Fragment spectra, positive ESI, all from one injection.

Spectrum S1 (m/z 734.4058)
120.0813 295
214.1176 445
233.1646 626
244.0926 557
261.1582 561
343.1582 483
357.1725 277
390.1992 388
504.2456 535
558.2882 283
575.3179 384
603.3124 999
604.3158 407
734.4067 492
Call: Peaks explained: 261.1582 C15H21N2O2+, 233.1646 C14H21N2O+, 214.1176 C9H16N3O3+. Likely formula C35H55N7O10 ([M+H]+, ion C35H56N7O10+). It comes off at 4.0 min.

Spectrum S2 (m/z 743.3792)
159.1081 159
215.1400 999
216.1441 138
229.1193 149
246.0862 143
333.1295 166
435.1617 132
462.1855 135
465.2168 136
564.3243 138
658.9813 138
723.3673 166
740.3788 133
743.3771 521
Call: Formula C38H47FN10O5 ([M+H]+), rings plus double bonds: 20. No structure assigned. It comes off at 4.5 min.

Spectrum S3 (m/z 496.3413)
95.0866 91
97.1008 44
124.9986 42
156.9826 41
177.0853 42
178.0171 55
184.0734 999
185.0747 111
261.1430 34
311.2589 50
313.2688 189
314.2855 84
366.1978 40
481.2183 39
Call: Fragment formulas: 124.9986 C2H6O4P+, 97.1008 C7H13+. Composition C24H51NO7P+; not identified further. Class: Glycerophospholipids. It comes off at 6.6 min.

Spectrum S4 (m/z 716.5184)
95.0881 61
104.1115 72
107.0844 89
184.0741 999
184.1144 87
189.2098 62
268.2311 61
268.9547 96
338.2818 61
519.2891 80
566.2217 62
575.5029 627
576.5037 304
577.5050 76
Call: Composition C39H75NO8P+; not identified further. Class: Glycerophospholipids. It comes off at 7.3 min.

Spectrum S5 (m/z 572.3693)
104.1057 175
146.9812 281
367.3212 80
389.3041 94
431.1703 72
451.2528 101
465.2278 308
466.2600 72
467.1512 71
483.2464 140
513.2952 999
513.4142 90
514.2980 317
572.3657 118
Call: Lipid LPC 20:1 (C28H56NO7P, [M+Na]+); chains and positions are not fixed. Another ion of the same compound would help confirm this. It comes off at 7.5 min.

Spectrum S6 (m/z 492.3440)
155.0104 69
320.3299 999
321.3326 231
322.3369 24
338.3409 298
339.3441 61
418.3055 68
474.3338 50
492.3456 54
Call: Fragment formulas: 338.3409 C22H44NO+, 320.3299 C22H42N+. Composition C25H51NO6P+; not identified further. Class: Glycerophospholipids. It comes off at 7.7 min.

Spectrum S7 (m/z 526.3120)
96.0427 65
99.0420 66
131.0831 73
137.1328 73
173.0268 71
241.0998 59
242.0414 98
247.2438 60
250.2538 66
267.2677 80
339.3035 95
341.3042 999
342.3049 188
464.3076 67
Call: Composition C24H49NO9P+; not identified further. Class: Glycerophospholipids. It comes off at 8.6 min.

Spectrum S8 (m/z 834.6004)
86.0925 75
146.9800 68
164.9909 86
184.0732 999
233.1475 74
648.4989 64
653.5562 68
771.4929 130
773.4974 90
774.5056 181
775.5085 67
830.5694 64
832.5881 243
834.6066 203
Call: Likely formula C48H84NO8P ([M+H]+, ion C48H85NO8P+). Class: Glycerophospholipids. It comes off at 10.8 min.

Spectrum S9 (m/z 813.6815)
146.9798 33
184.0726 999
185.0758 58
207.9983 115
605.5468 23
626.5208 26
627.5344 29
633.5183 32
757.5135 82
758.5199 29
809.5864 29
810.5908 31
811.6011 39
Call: Likely formula C47H93N2O6P ([M+H]+, ion C47H94N2O6P+). Class: Sphingolipids. It comes off at 13.2 min.

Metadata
Species: Homo sapiens
Mass spectrometer: maXis
Run details: extract: ethyl acetate and methanol; material: sputum; method: Bruker maXis Impact II, C18 reversed-phase LC-MS/MS; clinical group: cystic fibrosis
Data set: Longitudinal CF Sputum Samples
